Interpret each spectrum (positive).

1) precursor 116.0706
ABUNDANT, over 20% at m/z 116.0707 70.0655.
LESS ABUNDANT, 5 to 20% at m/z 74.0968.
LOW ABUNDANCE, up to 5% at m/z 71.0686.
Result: Likely formula C5H9NO2 ([M+H]+, ion C5H10NO2+). Class: Carboxylic acids and derivatives. Estimated probability 0.92. RT = 12.5 min.
Ranked candidates for C5H9NO2 [M+H]+: Proline, O=C(O)C1CCCN1 0.42; 2-amino-3-methylbut-3-enoic acid, C=C(C)C(N)C(=O)O 0.04; Allylglycine, C=CCC(N)C(=O)O 0.03; something else 0.51

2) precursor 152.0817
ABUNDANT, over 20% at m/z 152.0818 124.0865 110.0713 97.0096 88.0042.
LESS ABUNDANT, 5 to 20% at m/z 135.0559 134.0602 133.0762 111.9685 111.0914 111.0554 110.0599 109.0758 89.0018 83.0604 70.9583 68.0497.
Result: Fragment formulas: 124.0865 C6H10N3+, 111.0554 C5H7N2O+, 110.0713 C5H8N3+. The ion is C7H10N3O+. Estimated probability 1.00. RT = 12.9 min.
Ranked candidates for C7H11N3O2 [M+H-H2O]+: 3-amino-4-(1H-imidazol-5-yl)butanoic acid, NC(CC(=O)O)Cc1cnc[nH]1 0.30; 1-Methyl-L-histidine, Cn1cnc(CC(N)C(=O)O)c1 0.04; something else 0.66

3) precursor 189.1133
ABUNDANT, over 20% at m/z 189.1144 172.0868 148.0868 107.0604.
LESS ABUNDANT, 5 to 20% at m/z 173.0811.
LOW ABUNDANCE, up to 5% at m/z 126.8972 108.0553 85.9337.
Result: Assigned ions: 172.0868 C10H10N3+, 148.0868 C8H10N3+, 107.0604 C6H7N2+. The ion is C10H13N4+. Estimated probability 1.00. RT = 13.0 min

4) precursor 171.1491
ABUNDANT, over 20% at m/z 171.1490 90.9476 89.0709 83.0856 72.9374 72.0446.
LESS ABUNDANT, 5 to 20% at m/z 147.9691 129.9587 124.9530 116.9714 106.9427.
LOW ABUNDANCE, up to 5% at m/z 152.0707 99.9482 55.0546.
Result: Assigned ions: 89.0709 C3H9N2O+, 83.0856 C6H11+, 72.0446 C3H6NO+, 55.0546 C4H7+. Likely formula C9H18N2O ([M+H]+, ion C9H19N2O+). Estimated probability 0.98. RT = 13.0 min.
Ranked candidates for C9H18N2O [M+H]+: 3-Cyclohexyl-1,1-dimethylurea, CN(C)C(=O)NC1CCCCC1 0.29; something else 0.71

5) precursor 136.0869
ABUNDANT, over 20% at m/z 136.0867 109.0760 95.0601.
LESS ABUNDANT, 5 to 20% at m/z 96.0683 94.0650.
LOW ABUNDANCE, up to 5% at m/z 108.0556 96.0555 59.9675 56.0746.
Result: Peaks explained: 109.0760 C6H9N2+, 95.0601 C5H7N2+. The ion is C7H10N3+. Estimated probability 1.00. RT = 13.0 min

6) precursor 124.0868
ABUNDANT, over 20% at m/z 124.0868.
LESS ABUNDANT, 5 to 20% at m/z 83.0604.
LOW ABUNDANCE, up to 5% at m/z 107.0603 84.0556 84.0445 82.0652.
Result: The ion is C6H10N3+. Estimated probability 1.00. RT = 13.2 min

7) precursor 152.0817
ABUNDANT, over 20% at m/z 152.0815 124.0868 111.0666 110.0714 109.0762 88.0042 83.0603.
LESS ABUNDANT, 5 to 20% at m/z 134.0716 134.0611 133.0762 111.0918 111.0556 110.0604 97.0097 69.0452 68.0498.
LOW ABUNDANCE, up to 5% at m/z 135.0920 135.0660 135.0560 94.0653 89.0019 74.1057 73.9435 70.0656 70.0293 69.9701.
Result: Main product ions: 134.0716 C7H8N3+, 124.0868 C6H10N3+, 111.0556 C5H7N2O+, 110.0714 C5H8N3+, 109.0762 C6H9N2+, 83.0603 C4H7N2+. The ion is C7H10N3O+. Estimated probability 1.00. RT = 13.4 min.
Ranked candidates for C7H11N3O2 [M+H-H2O]+: 3-amino-4-(1H-imidazol-5-yl)butanoic acid, NC(CC(=O)O)Cc1cnc[nH]1 0.30; 1-Methyl-L-histidine, Cn1cnc(CC(N)C(=O)O)c1 0.04; something else 0.66

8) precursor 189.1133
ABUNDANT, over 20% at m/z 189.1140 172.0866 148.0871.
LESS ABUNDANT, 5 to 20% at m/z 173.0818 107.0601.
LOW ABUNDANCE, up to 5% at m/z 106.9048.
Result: Fragments: 172.0866 C10H10N3+, 148.0871 C8H10N3+. The ion is C10H13N4+. Estimated probability 1.00. RT = 13.5 min

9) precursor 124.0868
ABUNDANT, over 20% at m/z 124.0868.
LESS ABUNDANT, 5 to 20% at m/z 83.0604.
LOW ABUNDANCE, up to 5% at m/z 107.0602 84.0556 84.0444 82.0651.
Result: Peaks explained: 107.0602 C6H7N2+, 84.0556 C3H6N3+, 83.0604 C4H7N2+, 82.0651 C5H8N+. The ion is C6H10N3+. Estimated probability 1.00. RT = 13.7 min

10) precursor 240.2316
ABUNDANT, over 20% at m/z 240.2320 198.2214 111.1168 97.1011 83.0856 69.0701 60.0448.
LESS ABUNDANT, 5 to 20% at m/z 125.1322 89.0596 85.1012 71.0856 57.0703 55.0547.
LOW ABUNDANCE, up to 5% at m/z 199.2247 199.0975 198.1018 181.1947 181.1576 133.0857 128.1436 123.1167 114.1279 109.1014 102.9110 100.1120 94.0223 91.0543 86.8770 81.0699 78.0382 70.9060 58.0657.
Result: Peaks explained: 198.2214 C13H28N+, 111.1168 C8H15+, 69.0701 C5H9+, 60.0448 C2H6NO+. The ion is C15H30NO+. Estimated probability 1.00. RT = 13.8 min

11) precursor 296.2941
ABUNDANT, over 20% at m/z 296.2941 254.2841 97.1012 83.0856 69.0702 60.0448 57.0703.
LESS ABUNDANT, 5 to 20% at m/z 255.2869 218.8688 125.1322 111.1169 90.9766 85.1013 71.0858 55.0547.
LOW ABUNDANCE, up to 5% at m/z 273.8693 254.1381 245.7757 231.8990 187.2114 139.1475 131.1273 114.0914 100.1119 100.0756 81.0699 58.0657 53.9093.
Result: Main product ions: 254.2841 C17H36N+, 69.0702 C5H9+. The ion is C19H38NO+. Estimated probability 1.00. RT = 13.9 min

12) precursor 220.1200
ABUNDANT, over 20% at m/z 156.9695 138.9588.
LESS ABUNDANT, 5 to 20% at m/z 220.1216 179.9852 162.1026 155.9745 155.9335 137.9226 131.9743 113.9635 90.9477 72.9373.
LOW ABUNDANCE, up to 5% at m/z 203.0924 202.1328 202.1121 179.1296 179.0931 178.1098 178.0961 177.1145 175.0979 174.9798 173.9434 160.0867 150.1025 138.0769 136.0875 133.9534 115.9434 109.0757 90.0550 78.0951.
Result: Unknown. RT = 13.9 min

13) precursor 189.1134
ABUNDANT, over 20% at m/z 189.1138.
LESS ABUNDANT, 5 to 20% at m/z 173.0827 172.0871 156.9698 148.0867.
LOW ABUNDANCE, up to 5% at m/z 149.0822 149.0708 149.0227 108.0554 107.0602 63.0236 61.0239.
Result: Main product ions: 172.0871 C10H10N3+, 148.0867 C8H10N3+. The ion is C10H13N4+. May be an in-source fragment. Estimated probability 0.99. RT = 14.0 min

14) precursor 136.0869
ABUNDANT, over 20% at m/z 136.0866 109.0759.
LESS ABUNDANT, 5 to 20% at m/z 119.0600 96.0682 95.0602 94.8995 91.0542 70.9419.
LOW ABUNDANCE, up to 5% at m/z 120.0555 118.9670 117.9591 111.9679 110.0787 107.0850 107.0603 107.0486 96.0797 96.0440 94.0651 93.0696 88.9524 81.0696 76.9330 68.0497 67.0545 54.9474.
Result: Assigned ions: 119.0600 C7H7N2+, 109.0759 C6H9N2+, 95.0602 C5H7N2+. The ion is C7H10N3+. Estimated probability 1.00. RT = 14.0 min

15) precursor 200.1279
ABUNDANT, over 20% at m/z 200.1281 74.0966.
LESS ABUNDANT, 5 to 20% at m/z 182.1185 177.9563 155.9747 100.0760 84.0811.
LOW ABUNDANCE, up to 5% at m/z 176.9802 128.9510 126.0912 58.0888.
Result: Fragments: 100.0760 C5H10NO+, 74.0966 C4H12N+. The ion is C10H18NO3+. Estimated probability 0.97. RT = 15.2 min

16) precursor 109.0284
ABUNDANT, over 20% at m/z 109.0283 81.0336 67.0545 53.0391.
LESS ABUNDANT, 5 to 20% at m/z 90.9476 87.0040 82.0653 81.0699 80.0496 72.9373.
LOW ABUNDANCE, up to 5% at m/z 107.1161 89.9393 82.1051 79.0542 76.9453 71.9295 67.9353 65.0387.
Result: Assigned ions: 81.0336 C5H5O+, 53.0391 C4H5+. The ion is C6H5O2+. Estimated probability 1.00. RT = 15.3 min.
Ranked candidates: 5-Hydroxymethyl-2-furancarboxaldehyde, O=Cc1ccc(CO)o1 as [M+H-H2O]+ 0.09; pyrylium-3-carbaldehyde, O=Cc1ccc[o+]c1 as [M]+ 0.04; 1,4-benzoquinone, O=C1C=CC(=O)C=C1 as [M+H]+ 0.04; 4-oxohexa-2,5-dienoic acid, C=CC(=O)C=CC(=O)O as [M+H-H2O]+ 0.04; something else 0.79

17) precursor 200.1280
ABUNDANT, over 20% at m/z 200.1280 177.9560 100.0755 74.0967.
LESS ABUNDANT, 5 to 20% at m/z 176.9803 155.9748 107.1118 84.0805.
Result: Peaks explained: 100.0755 C5H10NO+, 84.0805 C5H10N+, 74.0967 C4H12N+. The ion is C10H18NO3+. Estimated probability 0.99. RT = 15.7 min

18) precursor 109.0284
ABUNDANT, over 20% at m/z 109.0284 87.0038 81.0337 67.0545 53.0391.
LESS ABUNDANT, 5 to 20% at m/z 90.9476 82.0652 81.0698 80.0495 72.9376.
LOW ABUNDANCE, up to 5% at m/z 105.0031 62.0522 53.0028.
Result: Main product ions: 81.0337 C5H5O+, 53.0391 C4H5+. The ion is C6H5O2+. Estimated probability 1.00. RT = 15.8 min.
Ranked candidates: 5-Hydroxymethyl-2-furancarboxaldehyde, O=Cc1ccc(CO)o1 as [M+H-H2O]+ 0.09; pyrylium-3-carbaldehyde, O=Cc1ccc[o+]c1 as [M]+ 0.04; 1,4-benzoquinone, O=C1C=CC(=O)C=C1 as [M+H]+ 0.04; 4-oxohexa-2,5-dienoic acid, C=CC(=O)C=CC(=O)O as [M+H-H2O]+ 0.04; something else 0.79

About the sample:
Acquired on: Q Exactive
Study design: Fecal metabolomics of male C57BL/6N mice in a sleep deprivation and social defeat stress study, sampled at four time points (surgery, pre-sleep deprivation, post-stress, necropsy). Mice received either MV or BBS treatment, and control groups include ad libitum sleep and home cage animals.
Run type: blank
Method: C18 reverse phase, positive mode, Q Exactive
Study: ONR Primary - Stool
MassIVE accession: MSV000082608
